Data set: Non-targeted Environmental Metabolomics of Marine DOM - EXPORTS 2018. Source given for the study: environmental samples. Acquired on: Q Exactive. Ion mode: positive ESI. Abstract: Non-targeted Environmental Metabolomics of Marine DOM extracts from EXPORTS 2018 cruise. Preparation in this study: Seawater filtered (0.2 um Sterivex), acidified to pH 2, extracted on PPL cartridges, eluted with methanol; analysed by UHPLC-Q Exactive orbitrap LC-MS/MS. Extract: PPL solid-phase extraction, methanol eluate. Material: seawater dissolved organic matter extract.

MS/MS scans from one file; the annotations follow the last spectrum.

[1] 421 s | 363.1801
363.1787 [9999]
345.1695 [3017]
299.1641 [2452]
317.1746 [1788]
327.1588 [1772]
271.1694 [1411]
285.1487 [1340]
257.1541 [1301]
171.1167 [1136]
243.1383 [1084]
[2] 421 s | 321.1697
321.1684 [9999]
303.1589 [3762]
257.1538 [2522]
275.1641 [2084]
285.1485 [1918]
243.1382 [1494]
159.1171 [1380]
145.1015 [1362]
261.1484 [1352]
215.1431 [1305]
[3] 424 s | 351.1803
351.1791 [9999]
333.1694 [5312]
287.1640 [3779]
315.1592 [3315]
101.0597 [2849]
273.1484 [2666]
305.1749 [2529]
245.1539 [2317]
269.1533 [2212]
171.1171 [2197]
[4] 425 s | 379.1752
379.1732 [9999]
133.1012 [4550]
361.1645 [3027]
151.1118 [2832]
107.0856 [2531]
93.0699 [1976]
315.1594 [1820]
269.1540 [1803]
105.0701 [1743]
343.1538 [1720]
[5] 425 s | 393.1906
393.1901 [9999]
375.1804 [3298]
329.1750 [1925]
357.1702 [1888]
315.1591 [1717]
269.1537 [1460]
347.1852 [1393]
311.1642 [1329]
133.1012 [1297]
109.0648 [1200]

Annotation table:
1 (363.1801): Composition C20H27O6+; not identified further. Estimated probability 1.00.
Peak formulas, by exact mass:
171.1167: C13H15+
243.1383: C16H19O2+
257.1541: C17H21O2+
271.1694: C18H23O2+
285.1487: C18H21O3+
299.1641: C19H23O3+
317.1746: C19H25O4+
327.1588: C20H23O4+
345.1695: C20H25O5+
363.1787: C20H27O6+ precursor
2 (321.1697): Composition C18H25O5+; not identified further.
Peak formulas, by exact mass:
145.1015: C11H13+
159.1171: C12H15+
215.1431: C15H19O+
243.1382: C16H19O2+
257.1538: C17H21O2+
261.1484: C16H21O3+
275.1641: C17H23O3+
285.1485: C18H21O3+
303.1589: C18H23O4+
321.1684: C18H25O5+ precursor
3 (351.1803): Likely formula C19H26O6 ([M+H]+, ion C19H27O6+). Estimated probability 0.85.
Peak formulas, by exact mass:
101.0597: C5H9O2+
171.1171: C13H15+
245.1539: C16H21O2+
269.1533: C18H21O2+
273.1484: C17H21O3+
287.1640: C18H23O3+
305.1749: C18H25O4+
315.1592: C19H23O4+
333.1694: C19H25O5+
351.1791: C19H27O6+ precursor
4 (379.1752): Likely formula C20H26O7 ([M+H]+, ion C20H27O7+). Estimated probability 0.89.
Peak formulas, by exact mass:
93.0699: C7H9+
105.0701: C8H9+
107.0856: C8H11+
133.1012: C10H13+
151.1118: C10H15O+
269.1540: C18H21O2+
315.1594: C19H23O4+
343.1538: C20H23O5+
361.1645: C20H25O6+
379.1732: C20H27O7+ precursor
5 (393.1906): Likely formula C21H28O7 ([M+H]+, ion C21H29O7+).
Peak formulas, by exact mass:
109.0648: C7H9O+
133.1012: C10H13+
269.1537: C18H21O2+
311.1642: C20H23O3+
315.1591: C19H23O4+
329.1750: C20H25O4+
347.1852: C20H27O5+
357.1702: C21H25O5+
375.1804: C21H27O6+
393.1901: C21H29O7+ precursor
